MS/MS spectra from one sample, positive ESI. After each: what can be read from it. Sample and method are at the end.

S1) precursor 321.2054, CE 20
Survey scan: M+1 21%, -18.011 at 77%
strong (>30%): 137.059 [C8H9O2+ (loss of C11H20O2)]
medium (5-30%): 103.055 [C8H7+] 121.105 122.036 131.049 [C9H7O+ (loss of C10H22O3)] 138.065 145.063 163.076 [C10H11O2+ (loss of C9H18O2)]
weak (<5%): 105.069 109.104 132.049 135.122 138.055 146.073 151.083 161.092 164.076 177.092 178.085 192.106 257.225
Interpretation: The ion is C19H29O4+. (p = 1.00). Retention 65 s.

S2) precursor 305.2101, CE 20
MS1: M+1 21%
strong (>30%): 137.060 [C8H9O2+ (loss of C11H20O)]
medium (5-30%): 122.037 138.064
Interpretation: The ion is C19H29O3+. (p = 1.00). Retention 67 s.
Ranked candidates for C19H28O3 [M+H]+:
- [8]-Shogaol, CCCCCCCC=CC(=O)CCc1ccc(O)c(OC)c1: 0.20
- 1-(4-hydroxy-3-methoxyphenyl)-10-methylundec-8-en-3-one, COc1cc(CCC(=O)CCCCC=CC(C)C)ccc1O: 0.07
- none of these: 0.73

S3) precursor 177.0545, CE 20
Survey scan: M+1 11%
strong (>30%): 117.032 [C8H5O+ (loss of C2H4O2)]
medium (5-30%): 106.042 117.024 118.039 134.033 137.059 145.029 [C9H5O2+ (loss of CH4O)] 145.057 145.071 149.014 149.061 [C9H9O2+ (loss of CO)] 164.053
weak (<5%): 104.064 105.064 106.031 107.039 115.056 119.017 119.046 119.056 134.014 146.066
Interpretation: The ion is C10H9O3+. Possibly formed in the source. (p = 0.98). Retention 67 s.

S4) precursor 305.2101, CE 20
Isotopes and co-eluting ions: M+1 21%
strong (>30%): 137.060 [C8H9O2+ (loss of C11H20O)]
medium (5-30%): 122.036 138.062
Interpretation: The ion is C19H29O3+. (p = 1.00). Retention 68 s.
Ranked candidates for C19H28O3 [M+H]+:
- [8]-Shogaol, CCCCCCCC=CC(=O)CCc1ccc(O)c(OC)c1: 0.20
- 1-(4-hydroxy-3-methoxyphenyl)-10-methylundec-8-en-3-one, COc1cc(CCC(=O)CCCCC=CC(C)C)ccc1O: 0.07
- none of these: 0.73

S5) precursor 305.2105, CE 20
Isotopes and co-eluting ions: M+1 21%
strong (>30%): 137.060 [C8H9O2+ (loss of C11H20O)]
medium (5-30%): 122.036 138.063
Interpretation: The ion is C19H29O3+. (p = 1.00). Retention 69 s.
Ranked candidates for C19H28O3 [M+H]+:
- [8]-Shogaol, CCCCCCCC=CC(=O)CCc1ccc(O)c(OC)c1: 0.20
- 1-(4-hydroxy-3-methoxyphenyl)-10-methylundec-8-en-3-one, COc1cc(CCC(=O)CCCCC=CC(C)C)ccc1O: 0.07
- none of these: 0.73

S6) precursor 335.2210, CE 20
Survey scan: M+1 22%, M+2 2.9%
strong (>30%): 151.076 [C9H11O2+ (loss of C11H20O2)] 177.092 [C11H13O2+ (loss of C9H18O2)]
medium (5-30%): 107.049 [C7H7O+] 108.055 137.060 [C8H9O2+ (loss of C12H22O2)] 146.074 152.080 177.081 191.106 [C12H15O2+ (loss of C8H16O2)]
weak (<5%): 119.085 121.067 131.050 135.045 136.052 147.079 149.057 158.068 159.078 160.086 176.082 178.098 192.103
Interpretation: The ion is C20H31O4+. (p = 1.00). Retention 69 s.

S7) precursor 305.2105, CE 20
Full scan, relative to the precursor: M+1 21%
strong (>30%): 137.059 [C8H9O2+ (loss of C11H20O)]
medium (5-30%): 122.036 138.064
Interpretation: The ion is C19H29O3+. (p = 1.00). Retention 70 s.
Ranked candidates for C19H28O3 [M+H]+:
- [8]-Shogaol, CCCCCCCC=CC(=O)CCc1ccc(O)c(OC)c1: 0.20
- 1-(4-hydroxy-3-methoxyphenyl)-10-methylundec-8-en-3-one, COc1cc(CCC(=O)CCCCC=CC(C)C)ccc1O: 0.07
- none of these: 0.73

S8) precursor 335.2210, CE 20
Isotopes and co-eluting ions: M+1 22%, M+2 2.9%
strong (>30%): 151.075 [C9H11O2+ (loss of C11H20O2)] 177.091 [C11H13O2+ (loss of C9H18O2)]
medium (5-30%): 107.050 [C7H7O+] 146.073 152.075 152.083 160.088 178.097 191.108 [C12H15O2+ (loss of C8H16O2)]
weak (<5%): 117.070 119.090 121.064 133.063 136.053 137.059 145.065 [C10H9O+ (loss of C10H22O3)] 147.079 153.076 162.069 176.021 189.104 275.202
Interpretation: The ion is C20H31O4+. (p = 1.00). Retention 70 s.

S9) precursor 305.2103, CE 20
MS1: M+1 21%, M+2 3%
strong (>30%): 137.060 [C8H9O2+ (loss of C11H20O)]
medium (5-30%): 122.036 138.064
Interpretation: The ion is C19H29O3+. (p = 1.00). Retention 71 s.
Ranked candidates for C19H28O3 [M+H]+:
- [8]-Shogaol, CCCCCCCC=CC(=O)CCc1ccc(O)c(OC)c1: 0.20
- 1-(4-hydroxy-3-methoxyphenyl)-10-methylundec-8-en-3-one, COc1cc(CCC(=O)CCCCC=CC(C)C)ccc1O: 0.07
- none of these: 0.73

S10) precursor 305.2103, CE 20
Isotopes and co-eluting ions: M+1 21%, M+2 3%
strong (>30%): 137.060 [C8H9O2+ (loss of C11H20O)]
medium (5-30%): 122.038 138.063
weak (<5%): 122.028
Interpretation: The ion is C19H29O3+. (p = 1.00). Retention 72 s.
Ranked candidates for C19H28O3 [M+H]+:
- [8]-Shogaol, CCCCCCCC=CC(=O)CCc1ccc(O)c(OC)c1: 0.20
- 1-(4-hydroxy-3-methoxyphenyl)-10-methylundec-8-en-3-one, COc1cc(CCC(=O)CCCCC=CC(C)C)ccc1O: 0.07
- none of these: 0.73

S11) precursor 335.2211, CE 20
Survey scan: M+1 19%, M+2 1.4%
strong (>30%): 151.075 [C9H11O2+ (loss of C11H20O2)] 177.092 [C11H13O2+ (loss of C9H18O2)]
medium (5-30%): 107.050 [C7H7O+] 119.086 [C9H11+] 121.063 136.051 146.072 152.079 178.099 191.105 [C12H15O2+ (loss of C8H16O2)]
weak (<5%): 105.070 107.083 108.059 117.069 [C9H9+] 121.069 121.102 131.049 [C9H7O+] 137.060 160.089 176.082 189.168 219.142
Interpretation: The ion is C20H31O4+. (p = 1.00). Retention 72 s.

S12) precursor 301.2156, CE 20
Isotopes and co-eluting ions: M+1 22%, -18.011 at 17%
strong (>30%): 137.060 [C8H9O2+ (loss of C12H20)]
medium (5-30%): 119.085 [C9H11+ (loss of C11H18O2)] 122.039 133.102 [C10H13+ (loss of C10H16O2)] 215.184
weak (<5%): 105.070 107.090 109.100 119.079 120.088 121.099 143.089 145.101 147.119 149.135 159.082 159.101 159.117 175.151 177.095 189.162 301.218 [C20H29O2+ precursor]
Interpretation: The ion is C20H29O2+. (p = 0.99). Retention 72 s.

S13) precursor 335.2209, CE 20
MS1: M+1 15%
strong (>30%): 151.076 [C9H11O2+ (loss of C11H20O2)] 177.089
medium (5-30%): 107.048 [C7H7O+] 108.051 119.085 [C9H11+] 133.103 [C10H13+] 135.045 [C8H7O2+] 136.051 146.071 152.081 177.097 178.086 178.099 189.166 191.107 [C12H15O2+ (loss of C8H16O2)]
weak (<5%): 107.056 107.086 [C8H11+] 109.102 117.074 131.051 149.136 160.089
Interpretation: The ion is C20H31O4+. (p = 1.00). Retention 73 s.

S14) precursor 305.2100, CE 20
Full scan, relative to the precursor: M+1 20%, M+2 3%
strong (>30%): 137.061 [C8H9O2+ (loss of C11H20O)]
medium (5-30%): 122.037 138.057
weak (<5%): 138.069
Interpretation: The ion is C19H29O3+. (p = 1.00). Retention 73 s.
Ranked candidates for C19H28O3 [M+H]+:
- [8]-Shogaol, CCCCCCCC=CC(=O)CCc1ccc(O)c(OC)c1: 0.20
- 1-(4-hydroxy-3-methoxyphenyl)-10-methylundec-8-en-3-one, COc1cc(CCC(=O)CCCCC=CC(C)C)ccc1O: 0.07
- none of these: 0.73

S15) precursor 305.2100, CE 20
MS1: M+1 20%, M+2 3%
strong (>30%): 137.059 [C8H9O2+ (loss of C11H20O)]
medium (5-30%): 109.101 [C8H13+ (loss of C11H16O3)] 122.035 138.066 175.110 [C12H15O+ (loss of C7H14O2)]
weak (<5%): 104.053 106.075 109.064 121.094 127.115 132.055 134.043 137.023 144.089 145.058 150.102 157.099 162.066 170.113 191.058 203.108 223.115
Interpretation: The ion is C19H29O3+. (p = 1.00). Retention 75 s.
Ranked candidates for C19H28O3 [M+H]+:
- [8]-Shogaol, CCCCCCCC=CC(=O)CCc1ccc(O)c(OC)c1: 0.20
- 1-(4-hydroxy-3-methoxyphenyl)-10-methylundec-8-en-3-one, COc1cc(CCC(=O)CCCCC=CC(C)C)ccc1O: 0.07
- none of these: 0.73

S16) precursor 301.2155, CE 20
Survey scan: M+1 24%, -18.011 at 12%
strong (>30%): 105.073 109.100 [C8H13+ (loss of C12H16O2)] 117.071 [C9H9+ (loss of C11H20O2)] 119.086 [C9H11+ (loss of C11H18O2)] 131.083 133.102 [C10H13+ (loss of C10H16O2)] 175.146 [C13H19+ (loss of C7H10O2)] 215.180 [C16H23+ (loss of C4H6O2)] 301.217 [C20H29O2+ precursor]
medium (5-30%): 105.066 107.084 [C8H11+ (loss of C12H18O2)] 119.071 121.100 [C9H13+ (loss of C11H16O2)] 131.048 [C9H7O+ (loss of C11H22O)] 135.116 [C10H15+ (loss of C10H14O2)] 145.068 145.096 155.085 [C12H11+ (loss of C8H18O2)] 173.130 176.156 177.087 189.165 [C14H21+ (loss of C6H8O2)]
Interpretation: The ion is C20H29O2+. (p = 1.00). Retention 76 s.

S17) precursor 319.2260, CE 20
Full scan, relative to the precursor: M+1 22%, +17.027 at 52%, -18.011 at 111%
strong (>30%): 105.071 [C8H9+] 109.105 119.086 [C9H11+] 133.102 [C10H13+ (loss of C10H18O3)] 137.059 [C8H9O2+ (loss of C12H22O)] 147.117 [C11H15+ (loss of C9H16O3)]
medium (5-30%): 107.086 [C8H11+] 117.036 117.069 [C9H9+] 121.102 [C9H13+ (loss of C11H18O3)] 123.118 [C9H15+ (loss of C11H16O3)] 127.115 131.086 [C10H11+ (loss of C10H20O3)] 133.058 133.095 135.115 138.062 145.107 149.131 [C11H17+ (loss of C9H14O3)] 159.123 177.055 [C10H9O3+ (loss of C10H22)] 189.158
Interpretation: The ion is C20H31O3+. (p = 0.99). Retention 76 s.

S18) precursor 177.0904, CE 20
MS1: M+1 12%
strong (>30%): 115.055 [C9H7+ (loss of C2H6O2)] 117.069 [C9H9+ (loss of C2H4O2)] 145.069
medium (5-30%): 109.063 116.057 118.076 122.040 127.053 [C10H7+ (loss of CH6O2)] 137.054 137.064 146.067
weak (<5%): 103.054 119.048 [C8H7O+ (loss of C3H6O)] 119.081 138.062 145.027 147.045 164.034 164.046
Interpretation: The ion is C11H13O2+. Possibly formed in the source. (p = 0.97). Retention 78 s.

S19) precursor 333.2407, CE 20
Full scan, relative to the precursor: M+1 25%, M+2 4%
strong (>30%): 117.070 [C9H9+] 137.060 [C8H9O2+ (loss of C13H24O)] 145.065 [C10H9O+ (loss of C11H24O2)] 177.091 [C11H13O2+ (loss of C10H20O)]
medium (5-30%): 115.054 [C9H7+] 118.074 122.035 138.063 146.069 162.067 163.073 178.094
weak (<5%): 116.061 127.057 131.050 [C9H7O+] 143.053 175.077 [C11H11O2+ (loss of C10H22O)] 189.089
Interpretation: The ion is C21H33O3+. (p = 1.00). Retention 78 s.

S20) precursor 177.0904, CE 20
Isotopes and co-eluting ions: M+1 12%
strong (>30%): 115.054 [C9H7+ (loss of C2H6O2)] 117.070 [C9H9+ (loss of C2H4O2)] 137.059 [C8H9O2+ (loss of C3H4)] 145.063 [C10H9O+ (loss of CH4O)]
medium (5-30%): 116.059 118.076 122.035 127.055 [C10H7+ (loss of CH6O2)] 146.071 164.053 165.048 177.094
weak (<5%): 136.045 164.042
Interpretation: The ion is C11H13O2+. (p = 1.00). Retention 79 s.

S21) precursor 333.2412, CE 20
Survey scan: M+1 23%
strong (>30%): 117.070 [C9H9+] 137.060 [C8H9O2+ (loss of C13H24O)] 145.064 [C10H9O+ (loss of C11H24O2)] 177.091 [C11H13O2+ (loss of C10H20O)]
medium (5-30%): 115.054 [C9H7+] 118.074 138.063 146.068 162.068 163.073 178.094
weak (<5%): 116.060 122.037 127.054 131.046 143.050 144.055 175.076 189.092
Interpretation: The ion is C21H33O3+. Class: Phenols. (p = 1.00). Retention 79 s.

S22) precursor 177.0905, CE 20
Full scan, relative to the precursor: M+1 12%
strong (>30%): 115.054 [C9H7+ (loss of C2H6O2)] 117.070 [C9H9+ (loss of C2H4O2)] 137.059 [C8H9O2+ (loss of C3H4)] 145.065 [C10H9O+ (loss of CH4O)]
medium (5-30%): 116.059 118.079 119.049 [C8H7O+ (loss of C3H6O)] 122.036 127.053 [C10H7+ (loss of CH6O2)] 136.055 147.046 164.049 177.091 [C11H13O2+ precursor]
weak (<5%): 118.067 136.043 138.063 145.031 146.036 146.071 164.040
Interpretation: The ion is C11H13O2+. (p = 1.00). Retention 79 s.
Ranked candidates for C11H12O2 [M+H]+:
- 4-buta-1,3-dienyl-2-methoxyphenol, C=CC=Cc1ccc(O)c(OC)c1: 0.11
- none of these: 0.89

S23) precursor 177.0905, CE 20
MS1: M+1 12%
strong (>30%): 115.055 [C9H7+ (loss of C2H6O2)] 117.070 [C9H9+ (loss of C2H4O2)] 137.061 [C8H9O2+ (loss of C3H4)] 145.067
medium (5-30%): 116.060 118.073 127.056 146.071 147.046 164.050 177.092 [C11H13O2+ precursor]
weak (<5%): 118.033 118.039 119.051 122.037 138.053 146.037 148.034
Interpretation: The ion is C11H13O2+. (p = 1.00). Retention 80 s.
Ranked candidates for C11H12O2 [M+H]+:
- 4-buta-1,3-dienyl-2-methoxyphenol, C=CC=Cc1ccc(O)c(OC)c1: 0.11
- none of these: 0.89

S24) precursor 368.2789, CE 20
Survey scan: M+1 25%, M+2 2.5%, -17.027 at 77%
strong (>30%): 137.060 [C8H9O2+]
medium (5-30%): 138.064 145.062 177.089 [C11H13O2+ (loss of C10H25NO2)]
weak (<5%): 117.069 [C9H9+] 145.071 162.067 179.067
Interpretation: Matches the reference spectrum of 10-Gingerol. Formula C21H34O4, ion [M+NH4]+, structure C(CCCCCCC)CC(O)CC(=O)CCc1ccc(O)c(OC)c1. The spectrum does not place double bonds or branches. Retention 81 s.

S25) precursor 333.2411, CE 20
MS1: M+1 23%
strong (>30%): 117.070 [C9H9+] 137.059 [C8H9O2+ (loss of C13H24O)] 145.065 [C10H9O+ (loss of C11H24O2)] 177.091 [C11H13O2+ (loss of C10H20O)]
medium (5-30%): 115.055 [C9H7+] 118.073 146.068 162.067 163.073 178.093
weak (<5%): 116.061 122.036 127.053 131.048 138.064 143.051 144.056 161.058 175.076 189.089
Interpretation: The ion is C21H33O3+. (p = 1.00). Retention 81 s.

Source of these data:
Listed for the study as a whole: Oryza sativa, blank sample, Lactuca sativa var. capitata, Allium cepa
Instrument: Waters Xevo G2 Q-Tof
Sample metadata: tissue: rhizome; organism: Zingiber officinale
Study: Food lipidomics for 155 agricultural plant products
